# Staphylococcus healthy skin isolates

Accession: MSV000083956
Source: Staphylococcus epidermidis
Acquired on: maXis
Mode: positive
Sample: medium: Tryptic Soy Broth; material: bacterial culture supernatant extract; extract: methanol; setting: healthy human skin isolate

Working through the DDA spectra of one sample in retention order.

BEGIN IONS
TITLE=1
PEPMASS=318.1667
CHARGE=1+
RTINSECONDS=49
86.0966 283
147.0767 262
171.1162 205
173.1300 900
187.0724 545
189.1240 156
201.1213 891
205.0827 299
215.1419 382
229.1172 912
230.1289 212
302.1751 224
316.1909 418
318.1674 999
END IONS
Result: Likely formula C13H23N3O6 ([M+H]+, ion C13H24N3O6+). Estimated probability 0.95.
Fragment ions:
86.0966 C5H12N+
147.0767 C5H11N2O3+
173.1300 C8H17N2O2+
187.0724 C7H11N2O4+
189.1240 C8H17N2O3+
201.1213 C9H17N2O3+
205.0827 C7H13N2O5+
229.1172 C10H17N2O4+
318.1674 C13H24N3O6+ (precursor)

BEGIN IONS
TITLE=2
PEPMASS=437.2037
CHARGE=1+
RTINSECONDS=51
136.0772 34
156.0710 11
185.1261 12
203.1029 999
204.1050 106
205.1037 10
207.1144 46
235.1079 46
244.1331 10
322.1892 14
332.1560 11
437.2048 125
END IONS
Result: Likely formula C20H28N4O7 ([M+H]+, ion C20H29N4O7+). Class: Polypeptides. Estimated probability 0.94.
Ranked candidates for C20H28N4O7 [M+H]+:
CC(N)C(=O)NC(Cc1ccc(O)cc1)C(=O)N1CCCC1C(=O)NC(CO)C(=O)O (in silico) 21%
something else 79%
Fragment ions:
203.1029 C8H15N2O4+
235.1079 C12H15N2O3+
437.2048 C20H29N4O7+ (precursor)

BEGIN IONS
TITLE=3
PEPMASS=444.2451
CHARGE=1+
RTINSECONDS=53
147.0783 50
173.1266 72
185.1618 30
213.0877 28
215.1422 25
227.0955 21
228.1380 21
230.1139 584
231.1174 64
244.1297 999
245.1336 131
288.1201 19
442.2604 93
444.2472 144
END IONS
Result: Likely formula C19H33N5O7 ([M+H]+, ion C19H34N5O7+). Estimated probability 0.95.
Ranked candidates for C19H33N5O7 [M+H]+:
CCC(C)C(NC(=O)C(N)CO)C(=O)N1CCCC1C(=O)NC(CCC(N)=O)C(=O)O (in silico) 9%
CC(C)CC(NC(=O)C(N)CO)C(=O)N1CCCC1C(=O)NC(CCC(N)=O)C(=O)O (in silico) 6%
something else 85%
Fragment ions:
230.1139 C9H16N3O4+
244.1297 C10H18N3O4+
444.2472 C19H34N5O7+ (precursor)

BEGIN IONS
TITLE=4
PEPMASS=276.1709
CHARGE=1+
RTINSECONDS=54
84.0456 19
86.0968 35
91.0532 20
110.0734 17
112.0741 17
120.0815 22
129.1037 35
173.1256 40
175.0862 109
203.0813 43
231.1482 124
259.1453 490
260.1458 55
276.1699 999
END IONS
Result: Composition C15H22N3O2+; not identified further. Class: Carboxylic acids and derivatives. Estimated probability 0.99.
Ranked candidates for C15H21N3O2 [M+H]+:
3-(4-aminobutyl)-6-benzylpiperazine-2,5-dione, NCCCCC1NC(=O)C(Cc2ccccc2)NC1=O 39%
something else 61%
Fragment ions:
86.0968 C5H12N+
120.0815 C8H10N+
129.1037 C6H13N2O+
175.0862 C10H11N2O+
203.0813 C11H11N2O2+
231.1482 C14H19N2O+
259.1453 C15H19N2O2+
276.1699 C15H22N3O2+ (precursor)

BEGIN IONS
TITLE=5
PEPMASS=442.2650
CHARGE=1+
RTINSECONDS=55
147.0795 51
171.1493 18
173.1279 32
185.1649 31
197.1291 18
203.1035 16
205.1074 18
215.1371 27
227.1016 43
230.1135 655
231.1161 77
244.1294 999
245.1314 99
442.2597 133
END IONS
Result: Likely formula C20H35N5O6 ([M+H]+, ion C20H36N5O6+). Estimated probability 0.94.
Ranked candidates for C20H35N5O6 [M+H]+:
CCC(C)C(N)C(=O)NC(C(=O)N1CCCC1C(=O)NC(CC(N)=O)C(=O)O)C(C)C (in silico) 8%
CC(C)CC(N)C(=O)NC(C(=O)N1CCCC1C(=O)NC(CC(N)=O)C(=O)O)C(C)C (in silico) 4%
something else 88%
Fragment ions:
147.0795 C10H11O+
227.1016 C10H15N2O4+
230.1135 C9H16N3O4+
244.1294 C10H18N3O4+

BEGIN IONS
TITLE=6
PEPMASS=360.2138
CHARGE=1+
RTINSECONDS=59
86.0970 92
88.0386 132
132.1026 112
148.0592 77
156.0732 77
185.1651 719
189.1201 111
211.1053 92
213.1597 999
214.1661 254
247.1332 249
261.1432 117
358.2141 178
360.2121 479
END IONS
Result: Likely formula C16H29N3O6 ([M+H]+, ion C16H30N3O6+). Estimated probability 0.94.
Ranked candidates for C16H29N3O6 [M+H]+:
Leu-Val-Glu, CC(C)CC(N)C(=O)NC(C(=O)NC(CCC(=O)O)C(=O)O)C(C)C 7%
Val-Leu-Glu, CC(C)CC(NC(=O)C(N)C(C)C)C(=O)NC(CCC(=O)O)C(=O)O 5%
something else 88%
Fragment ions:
86.0970 C5H12N+
88.0386 C3H6NO2+
132.1026 C6H14NO2+
148.0592 C5H10NO4+
185.1651 C10H21N2O+
213.1597 C11H21N2O2+
247.1332 C15H19O3+
261.1432 C11H21N2O5+
360.2121 C16H30N3O6+ (precursor)

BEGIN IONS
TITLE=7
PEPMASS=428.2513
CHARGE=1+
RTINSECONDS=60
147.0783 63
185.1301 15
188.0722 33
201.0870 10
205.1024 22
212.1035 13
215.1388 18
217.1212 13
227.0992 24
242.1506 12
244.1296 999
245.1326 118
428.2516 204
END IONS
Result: Likely formula C19H33N5O6 ([M+H]+, ion C19H34N5O6+). Class: Polypeptides. Estimated probability 0.98.
Ranked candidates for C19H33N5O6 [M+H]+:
CCC(C)C(NC(=O)C(C)N)C(=O)N1CCCC1C(=O)NC(CCC(N)=O)C(=O)O (in silico) 14%
CC(C)CC(NC(=O)C(C)N)C(=O)N1CCCC1C(=O)NC(CCC(N)=O)C(=O)O (in silico) 9%
something else 77%
Fragment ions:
244.1296 C10H18N3O4+
428.2516 C19H34N5O6+ (precursor)

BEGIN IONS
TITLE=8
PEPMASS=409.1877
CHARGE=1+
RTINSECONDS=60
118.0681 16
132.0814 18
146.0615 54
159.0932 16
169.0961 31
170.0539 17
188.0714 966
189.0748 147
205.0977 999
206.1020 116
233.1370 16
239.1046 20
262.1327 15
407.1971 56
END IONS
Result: Composition C22H25N4O4+; not identified further. Class: Indoles and derivatives. Estimated probability 0.99.
Fragment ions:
146.0615 C9H8NO+
188.0714 C11H10NO2+
205.0977 C11H13N2O2+

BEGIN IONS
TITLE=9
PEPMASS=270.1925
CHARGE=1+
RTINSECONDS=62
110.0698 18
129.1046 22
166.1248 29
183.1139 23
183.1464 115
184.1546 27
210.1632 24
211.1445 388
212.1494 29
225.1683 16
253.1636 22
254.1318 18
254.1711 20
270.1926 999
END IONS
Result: Likely formula C12H23N5O2 ([M+H]+, ion C12H24N5O2+). Class: Carboxylic acids and derivatives. Estimated probability 0.93.
Ranked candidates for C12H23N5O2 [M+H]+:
cyclo(L-Leu-Arg), CC(C)CC1NC(=O)C(CCCNC(=N)N)NC1=O 36%
CCC(C)C1NC(=O)C(CCCNC(=N)N)NC1=O (in silico) 8%
something else 56%
Fragment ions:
110.0698 C5H8N3+
183.1139 C9H15N2O2+
184.1546 C8H18N5+
211.1445 C11H19N2O2+
225.1683 C11H21N4O+
253.1636 C12H21N4O2+
270.1926 C12H24N5O2+ (precursor)

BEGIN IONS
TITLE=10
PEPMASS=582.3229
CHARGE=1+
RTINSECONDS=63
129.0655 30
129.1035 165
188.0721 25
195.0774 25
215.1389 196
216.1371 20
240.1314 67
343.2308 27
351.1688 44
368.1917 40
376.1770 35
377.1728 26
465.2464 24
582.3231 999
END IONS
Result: Likely formula C26H43N7O8 ([M+H]+, ion C26H44N7O8+). Class: Polypeptides. Estimated probability 0.93.
Ranked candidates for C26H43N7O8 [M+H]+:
CC(C)C(NC(=O)C1CCCN1C(=O)C(CCCCN)NC(=O)C(CCC(N)=O)NC(=O)C1CCC(=O)N1)C(=O)O (in silico) 17%
something else 83%
Fragment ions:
129.0655 C5H9N2O2+
129.1035 C6H13N2O+
188.0721 C11H10NO2+
195.0774 C9H11N2O3+
215.1389 C10H19N2O3+
216.1371 C14H18NO+
351.1688 C16H23N4O5+
376.1770 C20H26NO6+
582.3231 C26H44N7O8+ (precursor)

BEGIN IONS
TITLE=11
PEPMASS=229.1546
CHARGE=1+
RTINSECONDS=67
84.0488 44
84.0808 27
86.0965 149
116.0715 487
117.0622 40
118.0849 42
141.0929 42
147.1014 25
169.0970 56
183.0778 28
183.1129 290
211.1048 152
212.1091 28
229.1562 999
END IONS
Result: Likely formula C11H20N2O3 ([M+H]+, ion C11H21N2O3+). Class: Carboxylic acids and derivatives. Estimated probability 0.93.
Fragment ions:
84.0808 C5H10N+
86.0965 C5H12N+
116.0715 C5H10NO2+
118.0849 C5H12NO2+
147.1014 C7H15O3+
169.0970 C8H13N2O2+
183.1129 C9H15N2O2+
229.1562 C11H21N2O3+ (precursor)

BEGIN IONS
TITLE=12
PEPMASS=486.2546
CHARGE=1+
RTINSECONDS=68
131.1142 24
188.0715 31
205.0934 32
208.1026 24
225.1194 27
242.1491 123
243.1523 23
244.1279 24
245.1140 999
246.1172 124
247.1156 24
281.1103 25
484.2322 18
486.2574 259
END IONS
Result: Composition C21H36N5O8+; not identified further. Estimated probability 1.00.
Fragment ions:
242.1491 C11H20N3O3+
486.2574 C21H36N5O8+ (precursor)

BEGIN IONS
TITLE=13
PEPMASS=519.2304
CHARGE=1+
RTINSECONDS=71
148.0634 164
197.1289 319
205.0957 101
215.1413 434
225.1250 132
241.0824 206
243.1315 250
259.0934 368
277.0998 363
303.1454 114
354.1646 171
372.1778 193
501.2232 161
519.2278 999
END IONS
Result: Likely formula C21H34N4O11 ([M+H]+, ion C21H35N4O11+). Class: Polypeptides. Estimated probability 0.95.
Fragment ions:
197.1289 C10H17N2O2+
205.0957 C11H13N2O2+
241.0824 C10H13N2O5+
303.1454 C14H23O7+
354.1646 C16H24N3O6+
372.1778 C16H26N3O7+
501.2232 C21H33N4O10+
519.2278 C21H35N4O11+ (precursor)

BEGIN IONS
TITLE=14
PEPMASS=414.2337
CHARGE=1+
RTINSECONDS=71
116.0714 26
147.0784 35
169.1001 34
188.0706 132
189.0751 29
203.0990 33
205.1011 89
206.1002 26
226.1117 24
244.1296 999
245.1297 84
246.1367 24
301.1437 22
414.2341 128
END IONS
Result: Likely formula C18H31N5O6 ([M+H]+, ion C18H32N5O6+). Estimated probability 0.96.
Ranked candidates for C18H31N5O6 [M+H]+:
CC(N)C(=O)NC(C(=O)N1CCCC1C(=O)NC(CCC(N)=O)C(=O)O)C(C)C (in silico) 6%
CCC(C)C(NC(=O)CN)C(=O)N1CCCC1C(=O)NC(CCC(N)=O)C(=O)O (in silico) 6%
CC(C)CC(NC(=O)CN)C(=O)N1CCCC1C(=O)NC(CCC(N)=O)C(=O)O (in silico) 4%
something else 84%
Fragment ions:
188.0706 C11H10NO2+
244.1296 C10H18N3O4+
414.2341 C18H32N5O6+ (precursor)

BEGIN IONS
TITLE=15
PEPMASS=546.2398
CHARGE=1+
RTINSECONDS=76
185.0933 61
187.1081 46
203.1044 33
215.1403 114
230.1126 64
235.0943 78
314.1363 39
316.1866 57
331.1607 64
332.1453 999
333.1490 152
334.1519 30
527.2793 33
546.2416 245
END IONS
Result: Likely formula C22H35N5O11 ([M+H]+, ion C22H36N5O11+). Class: Polypeptides. Estimated probability 0.98.
Ranked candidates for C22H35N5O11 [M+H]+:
CC(C)C(NC(=O)C(N)CC(=O)O)C(=O)N1CCCC1C(=O)NC(CO)C(=O)NC(CCC(=O)O)C(=O)O (in silico) 11%
CC(C)C(N)C(=O)NC(CC(=O)O)C(=O)N1CCCC1C(=O)NC(CO)C(=O)NC(CCC(=O)O)C(=O)O (in silico) 4%
something else 85%
Fragment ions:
185.0933 C8H13N2O3+
187.1081 C8H15N2O3+
230.1126 C9H16N3O4+

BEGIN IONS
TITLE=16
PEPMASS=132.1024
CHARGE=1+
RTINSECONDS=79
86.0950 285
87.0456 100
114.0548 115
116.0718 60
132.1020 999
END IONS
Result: Likely formula C6H13NO2 ([M+H]+, ion C6H14NO2+). Estimated probability 0.94.
Ranked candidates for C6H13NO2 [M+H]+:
2-(ethylamino)-2-methylpropanoic acid, CCNC(C)(C)C(=O)O 7%
Isoleucine, CCC(C)C(N)C(=O)O 4%
butylaminomethyl formate, CCCCNCOC=O 4%
something else 85%
Fragment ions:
86.0950 C5H12N+
87.0456 C4H7O2+
116.0718 C5H10NO2+
132.1020 C6H14NO2+ (precursor)

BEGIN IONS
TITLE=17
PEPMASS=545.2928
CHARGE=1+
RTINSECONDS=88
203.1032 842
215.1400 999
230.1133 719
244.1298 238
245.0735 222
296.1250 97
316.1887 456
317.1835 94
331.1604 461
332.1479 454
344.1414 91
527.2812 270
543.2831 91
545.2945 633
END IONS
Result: Likely formula C23H40N6O9 ([M+H]+, ion C23H41N6O9+). Estimated probability 0.95.
Ranked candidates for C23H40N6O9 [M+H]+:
CC(C)C(NC(=O)C1CCCN1C(=O)C(NC(=O)C(CCC(N)=O)NC(=O)C(N)C(C)O)C(C)O)C(=O)O (in silico) 11%
CCC(C)C(N)C(=O)NC(C(=O)NC(C(=O)NC(CC(N)=O)C(=O)N1CCCC1C(=O)O)C(C)O)C(C)O 9%
something else 80%
Fragment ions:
215.1400 C10H19N2O3+
230.1133 C9H16N3O4+
244.1298 C10H18N3O4+
332.1479 C13H22N3O7+
527.2812 C23H39N6O8+
545.2945 C23H41N6O9+ (precursor)

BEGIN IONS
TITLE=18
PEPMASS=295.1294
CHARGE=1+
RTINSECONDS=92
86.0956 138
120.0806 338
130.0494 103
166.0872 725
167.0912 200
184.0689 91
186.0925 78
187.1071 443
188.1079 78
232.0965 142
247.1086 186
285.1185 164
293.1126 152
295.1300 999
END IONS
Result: Best structure, with high confidence: Glutamylphenylalanine, NC(CCC(=O)NC(Cc1ccccc1)C(=O)O)C(=O)O (C14H18N2O5, [M+H]+). Class: Carboxylic acids and derivatives. Estimated probability 0.92.
Ranked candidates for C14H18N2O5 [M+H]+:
Glutamylphenylalanine, NC(CCC(=O)NC(Cc1ccccc1)C(=O)O)C(=O)O 92%
something else 8%
Fragment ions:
86.0956 C5H12N+
120.0806 C8H10N+ phenylalanine immonium
130.0494 C5H8NO3+ (piece *C(=O)CCC(N)C(=O)O)
166.0872 C9H12NO2+ (piece *NC(Cc1ccccc1)C(=O)O)
186.0925 C12H12NO+
187.1071 C8H15N2O3+
232.0965 C13H14NO3+
247.1086 C13H15N2O3+
295.1300 C14H19N2O5+ (precursor)

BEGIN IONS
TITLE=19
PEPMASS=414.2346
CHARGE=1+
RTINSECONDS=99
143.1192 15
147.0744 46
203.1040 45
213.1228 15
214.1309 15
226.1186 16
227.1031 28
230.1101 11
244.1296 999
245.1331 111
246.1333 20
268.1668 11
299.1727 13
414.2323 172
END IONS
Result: Likely formula C18H31N5O6 ([M+H]+, ion C18H32N5O6+). Class: Polypeptides. Estimated probability 0.99.
Ranked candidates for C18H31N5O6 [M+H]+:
CC(N)C(=O)NC(C(=O)N1CCCC1C(=O)NC(CCC(N)=O)C(=O)O)C(C)C (in silico) 6%
CCC(C)C(NC(=O)CN)C(=O)N1CCCC1C(=O)NC(CCC(N)=O)C(=O)O (in silico) 6%
CC(C)CC(NC(=O)CN)C(=O)N1CCCC1C(=O)NC(CCC(N)=O)C(=O)O (in silico) 4%
something else 84%
Fragment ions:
244.1296 C10H18N3O4+
414.2323 C18H32N5O6+ (precursor)

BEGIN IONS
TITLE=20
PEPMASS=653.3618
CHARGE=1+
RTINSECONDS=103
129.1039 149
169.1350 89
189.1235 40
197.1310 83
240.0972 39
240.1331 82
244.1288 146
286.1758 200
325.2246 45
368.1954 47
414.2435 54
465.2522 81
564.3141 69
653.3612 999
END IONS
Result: Likely formula C29H48N8O9 ([M+H]+, ion C29H49N8O9+). Class: Polypeptides. Estimated probability 0.92.
Ranked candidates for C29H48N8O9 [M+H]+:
CC(NC(=O)C(NC(=O)C1CCCN1C(=O)C(CCCCN)NC(=O)C(CCC(N)=O)NC(=O)C1CCC(=O)N1)C(C)C)C(=O)O (in silico) 14%
something else 86%
Fragment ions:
129.1039 C6H13N2O+
169.1350 C9H17N2O+
189.1235 C8H17N2O3+
197.1310 C15H17+
240.1331 C11H18N3O3+
564.3141 C26H42N7O7+
653.3612 C29H49N8O9+ (precursor)

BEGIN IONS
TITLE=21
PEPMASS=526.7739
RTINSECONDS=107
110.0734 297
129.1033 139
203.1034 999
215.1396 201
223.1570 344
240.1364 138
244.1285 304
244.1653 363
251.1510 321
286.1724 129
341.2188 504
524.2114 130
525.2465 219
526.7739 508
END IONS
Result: Not annotated.

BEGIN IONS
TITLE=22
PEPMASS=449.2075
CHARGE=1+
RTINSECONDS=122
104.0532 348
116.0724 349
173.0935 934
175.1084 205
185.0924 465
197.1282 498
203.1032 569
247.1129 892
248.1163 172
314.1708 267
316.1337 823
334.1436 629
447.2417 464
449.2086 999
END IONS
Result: Likely formula C18H32N4O7S ([M+H]+, ion C18H33N4O7S+). Class: Carboxylic acids and derivatives. Estimated probability 0.97.
Ranked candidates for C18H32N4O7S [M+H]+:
CSCCC(NC(=O)C(NC(=O)C(N)C(C)O)C(C)O)C(=O)N1CCCC1C(=O)O 43%
something else 57%
Fragment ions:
104.0532 C4H10NS+
173.0935 C7H13N2O3+
175.1084 C7H15N2O3+
185.0924 C8H13N2O3+
197.1282 C10H17N2O2+
203.1032 C8H15N2O4+
316.1337 C13H22N3O4S+
334.1436 C13H24N3O5S+
449.2086 C18H33N4O7S+ (precursor)

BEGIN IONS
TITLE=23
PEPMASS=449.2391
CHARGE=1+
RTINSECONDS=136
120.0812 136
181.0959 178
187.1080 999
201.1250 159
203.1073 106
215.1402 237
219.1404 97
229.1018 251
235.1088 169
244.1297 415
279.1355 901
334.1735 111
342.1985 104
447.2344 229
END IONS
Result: Likely formula C22H32N4O6 ([M+H]+, ion C22H33N4O6+). Estimated probability 0.92.
Fragment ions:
120.0812 C8H10N+
181.0959 C9H13N2O2+
187.1080 C8H15N2O3+
203.1073 C13H15O2+
229.1018 C18H13+
244.1297 C10H18N3O4+
334.1735 C17H24N3O4+
342.1985 C16H28N3O5+

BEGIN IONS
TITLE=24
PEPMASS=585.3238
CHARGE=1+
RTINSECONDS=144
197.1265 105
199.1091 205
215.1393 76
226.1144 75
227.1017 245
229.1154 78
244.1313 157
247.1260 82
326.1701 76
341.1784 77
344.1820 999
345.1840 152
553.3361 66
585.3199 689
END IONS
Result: Likely formula C26H44N6O9 ([M+H]+, ion C26H45N6O9+). Estimated probability 0.93.
Fragment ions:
215.1393 C10H19N2O3+
226.1144 C5H16N5O5+
247.1260 C10H19N2O5+
585.3199 C26H45N6O9+ (precursor)

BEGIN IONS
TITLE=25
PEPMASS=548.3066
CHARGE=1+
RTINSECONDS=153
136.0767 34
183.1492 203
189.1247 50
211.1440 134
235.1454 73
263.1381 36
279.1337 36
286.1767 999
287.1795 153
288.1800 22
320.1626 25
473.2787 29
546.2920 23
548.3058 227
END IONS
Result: Composition C27H42N5O7+; not identified further. Class: Polypeptides. Estimated probability 1.00.
Fragment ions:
183.1492 C10H19N2O+
189.1247 C8H17N2O3+
211.1440 C11H19N2O2+
548.3058 C27H42N5O7+ (precursor)

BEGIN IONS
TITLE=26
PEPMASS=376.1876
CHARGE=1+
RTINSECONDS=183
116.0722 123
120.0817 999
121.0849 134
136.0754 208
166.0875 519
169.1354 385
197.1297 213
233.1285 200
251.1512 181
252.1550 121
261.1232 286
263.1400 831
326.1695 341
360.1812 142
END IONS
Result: Likely formula C19H25N3O5 ([M+H]+, ion C19H26N3O5+). Estimated probability 0.97.
Fragment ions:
116.0722 C5H10NO2+
120.0817 C8H10N+
136.0754 C8H10NO+
166.0875 C9H12NO2+
197.1297 C10H17N2O2+
233.1285 C13H17N2O2+
261.1232 C14H17N2O3+
263.1400 C14H19N2O3+
326.1695 C15H24N3O5+

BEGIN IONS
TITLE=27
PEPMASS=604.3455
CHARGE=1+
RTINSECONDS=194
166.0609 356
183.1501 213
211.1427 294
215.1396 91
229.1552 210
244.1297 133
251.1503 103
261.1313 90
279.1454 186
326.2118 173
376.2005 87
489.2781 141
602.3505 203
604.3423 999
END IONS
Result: Likely formula C29H45N7O7 ([M+H]+, ion C29H46N7O7+). Class: Polypeptides. Estimated probability 0.96.
Fragment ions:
166.0609 C7H8N3O2+
183.1501 C10H19N2O+
211.1427 C11H19N2O2+
215.1396 C10H19N2O3+
229.1552 C11H21N2O3+
376.2005 C18H26N5O4+
489.2781 C24H37N6O5+
604.3423 C29H46N7O7+ (precursor)

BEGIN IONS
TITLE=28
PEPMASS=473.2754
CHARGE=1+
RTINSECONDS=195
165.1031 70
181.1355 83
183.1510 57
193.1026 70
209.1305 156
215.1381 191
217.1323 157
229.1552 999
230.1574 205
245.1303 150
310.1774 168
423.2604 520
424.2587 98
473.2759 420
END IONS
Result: Likely formula C25H36N4O5 ([M+H]+, ion C25H37N4O5+). Estimated probability 0.96.
Ranked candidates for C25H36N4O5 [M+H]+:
CCC(C)C(NC(=O)C1CCCN1C(=O)C(Cc1ccccc1)NC(=O)C1CCCN1)C(=O)O (in silico) 6%
CC(C)CC(NC(=O)C1CCCN1C(=O)C(Cc1ccccc1)NC(=O)C1CCCN1)C(=O)O (in silico) 3%
CCC(C)C(NC(=O)C1CCCN1C(=O)C1CCCN1C(=O)C(N)Cc1ccccc1)C(=O)O (in silico) 3%
something else 88%
Fragment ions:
165.1031 C9H13N2O+
183.1510 C10H19N2O+
193.1026 C15H13+
215.1381 C10H19N2O3+
217.1323 C13H17N2O+
229.1552 C11H21N2O3+
423.2604 C21H35N4O5+
473.2759 C25H37N4O5+ (precursor)

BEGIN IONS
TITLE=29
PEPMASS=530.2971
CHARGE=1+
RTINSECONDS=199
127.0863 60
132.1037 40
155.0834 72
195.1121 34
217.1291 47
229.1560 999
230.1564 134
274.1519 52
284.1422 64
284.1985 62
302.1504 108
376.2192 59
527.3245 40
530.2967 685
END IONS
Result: Likely formula C27H39N5O6 ([M+H]+, ion C27H40N5O6+). Class: Polypeptides. Estimated probability 0.95.
Ranked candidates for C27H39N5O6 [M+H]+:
CCC(C)C(NC(=O)C1CCCN1C(=O)C(Cc1ccccc1)NC(=O)C1CCCN1C(=O)CN)C(=O)O 45%
CC(C)CC(NC(=O)C1CCCN1C(=O)C(Cc1ccccc1)NC(=O)C1CCCN1C(=O)CN)C(=O)O 14%
something else 41%
Fragment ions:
127.0863 C6H11N2O+
155.0834 C12H11+
217.1291 C8H17N4O3+
302.1504 C16H20N3O3+
530.2967 C27H40N5O6+ (precursor)

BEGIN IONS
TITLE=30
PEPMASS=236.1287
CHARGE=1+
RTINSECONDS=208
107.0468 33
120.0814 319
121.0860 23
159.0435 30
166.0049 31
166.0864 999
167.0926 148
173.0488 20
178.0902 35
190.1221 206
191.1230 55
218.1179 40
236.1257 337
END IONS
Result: [M+H]+ of C13H17NO3. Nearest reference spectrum Phe-C4:0, c1ccccc1CC(NC(=O)CCC)C(=O)O; the fit is partial, so an isomer is as likely.
Fragment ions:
120.0814 C8H10N+
166.0864 C9H12NO2+
190.1221 C12H16NO+
236.1257 C13H18NO3+ (precursor)

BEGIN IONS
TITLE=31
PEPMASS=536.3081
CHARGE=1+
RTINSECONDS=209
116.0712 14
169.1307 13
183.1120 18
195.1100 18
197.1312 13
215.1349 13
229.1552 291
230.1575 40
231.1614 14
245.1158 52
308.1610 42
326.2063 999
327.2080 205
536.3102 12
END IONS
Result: Likely formula C26H41N5O7 ([M+H]+, ion C26H42N5O7+). Class: Polypeptides. Estimated probability 0.98.
Ranked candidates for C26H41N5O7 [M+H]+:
CCC(C)C(NC(=O)C1CCCN1C(=O)C1CCCN1C(=O)C(NC(=O)C1CCC(=O)N1)C(C)C)C(=O)O (in silico) 10%
CC(C)CC(NC(=O)C1CCCN1C(=O)C1CCCN1C(=O)C(NC(=O)C1CCC(=O)N1)C(C)C)C(=O)O (in silico) 6%
something else 84%
Fragment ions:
229.1552 C11H21N2O3+
308.1610 C15H22N3O4+
536.3102 C26H42N5O7+ (precursor)

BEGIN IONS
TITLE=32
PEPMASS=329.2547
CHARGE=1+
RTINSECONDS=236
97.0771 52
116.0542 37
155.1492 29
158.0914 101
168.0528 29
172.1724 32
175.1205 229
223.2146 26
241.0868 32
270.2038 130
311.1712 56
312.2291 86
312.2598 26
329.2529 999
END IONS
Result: Likely formula C16H32N4O3 ([M+H]+, ion C16H33N4O3+). Class: Carboxylic acids and derivatives. Estimated probability 0.94.
Ranked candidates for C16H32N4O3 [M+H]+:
C10:0 N-Acyl Arginine, CCCCCCCCCC(=O)NC(CCCNC(=N)N)C(=O)O (in silico) 11%
something else 89%
Fragment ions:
97.0771 C5H9N2+
158.0914 C6H12N3O2+
223.2146 C14H27N2+
270.2038 C15H28NO3+
312.2291 C16H30N3O3+
329.2529 C16H33N4O3+ (precursor)

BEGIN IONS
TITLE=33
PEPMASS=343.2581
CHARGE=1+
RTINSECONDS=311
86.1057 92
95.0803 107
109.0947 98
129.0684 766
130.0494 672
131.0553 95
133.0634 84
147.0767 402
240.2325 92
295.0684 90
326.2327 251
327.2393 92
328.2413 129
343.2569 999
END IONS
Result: Likely formula C18H34N2O4 ([M+H]+, ion C18H35N2O4+). Class: Carboxylic acids and derivatives. Estimated probability 0.91.
Fragment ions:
129.0684 C10H9+
130.0494 C5H8NO3+
133.0634 C9H9O+
147.0767 C5H11N2O3+
240.2325 C15H30NO+
326.2327 C18H32NO4+
343.2569 C18H35N2O4+ (precursor)
